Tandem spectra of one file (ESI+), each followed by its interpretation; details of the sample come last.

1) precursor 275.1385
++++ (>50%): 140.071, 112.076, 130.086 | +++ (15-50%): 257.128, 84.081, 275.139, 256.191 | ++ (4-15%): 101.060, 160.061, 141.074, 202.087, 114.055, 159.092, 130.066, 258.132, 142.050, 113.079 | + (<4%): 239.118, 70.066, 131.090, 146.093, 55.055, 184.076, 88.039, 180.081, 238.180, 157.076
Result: Likely formula C15H18N2O3 ([M+H]+, ion C15H19N2O3+). Eluted at 126 s.
Possible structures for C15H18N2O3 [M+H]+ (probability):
- O=C(O)CCCCNCC(=O)c1c[nH]c2ccccc12 (in silico) 10%
- not listed 90%
Fragment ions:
- 275.139 precursor
- 257.128 C15H17N2O2+
- 202.087 C12H12NO2+
- 159.092 C10H11N2+
- 142.050 C6H8NO3+
- 140.071 C7H10NO2+
- 130.086 C6H12NO2+
- 130.066 C9H8N+
- 114.055 C5H8NO2+
- 112.076 C6H10NO+
- 101.060 C5H9O2+
- 84.081 C5H10N+

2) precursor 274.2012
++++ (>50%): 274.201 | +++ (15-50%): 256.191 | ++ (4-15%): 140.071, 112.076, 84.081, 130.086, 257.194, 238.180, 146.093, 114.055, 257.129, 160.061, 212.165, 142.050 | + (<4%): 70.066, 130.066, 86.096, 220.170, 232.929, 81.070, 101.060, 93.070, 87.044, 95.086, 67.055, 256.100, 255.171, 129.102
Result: Likely formula C14H27NO4 ([M+H]+, ion C14H28NO4+). Eluted at 128 s.
Fragment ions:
- 274.201 precursor
- 256.191 C14H26NO3+
- 238.180 C14H24NO2+
- 220.170 C14H22NO+
- 212.165 C12H22NO2+
- 160.061 C6H10NO4+
- 142.050 C6H8NO3+
- 140.071 C7H10NO2+
- 130.086 C6H12NO2+
- 130.066 C9H8N+
- 114.055 C5H8NO2+
- 112.076 C6H10NO+
- 101.060 C5H9O2+
- 95.086 C7H11+
- 93.070 C7H9+
- 87.044 C4H7O2+
- 86.096 C5H12N+
- 84.081 C5H10N+
- 81.070 C6H9+
- 70.066 C4H8N+
- 67.055 C5H7+

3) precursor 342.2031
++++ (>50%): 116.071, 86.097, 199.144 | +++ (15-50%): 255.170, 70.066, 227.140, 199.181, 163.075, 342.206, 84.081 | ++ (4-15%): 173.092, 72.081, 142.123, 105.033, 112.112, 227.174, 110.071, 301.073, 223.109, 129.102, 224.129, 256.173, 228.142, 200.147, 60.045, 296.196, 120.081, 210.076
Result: Likely formula C16H27N3O5 ([M+H]+, ion C16H28N3O5+). Eluted at 128 s.
Fragment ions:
- 342.206 precursor
- 296.196 C15H26N3O3+
- 255.170 C13H23N2O3+
- 227.140 C11H19N2O3+
- 224.129 C12H18NO3+
- 223.109 C11H15N2O3+
- 210.076 C10H12NO4+
- 199.181 C11H23N2O+
- 199.144 C10H19N2O2+
- 173.092 C7H13N2O3+
- 163.075 C10H11O2+
- 142.123 C8H16NO+
- 129.102 C6H13N2O+
- 120.081 C8H10N+
- 116.071 C5H10NO2+
- 112.112 C7H14N+
- 110.071 C5H8N3+
- 105.033 C7H5O+
- 86.097 C5H12N+
- 84.081 C5H10N+
- 72.081 C4H10N+
- 70.066 C4H8N+
- 60.045 C2H6NO+

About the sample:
Species: Mus musculus
Mass spectrometer: Q Exactive
Study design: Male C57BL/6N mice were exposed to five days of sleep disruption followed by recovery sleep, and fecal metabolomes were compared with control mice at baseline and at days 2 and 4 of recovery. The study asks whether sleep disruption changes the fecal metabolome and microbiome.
Sample: material: feces; strain: C57BL/6N; method: C18 UHPLC, Q Exactive, positive mode
Dataset: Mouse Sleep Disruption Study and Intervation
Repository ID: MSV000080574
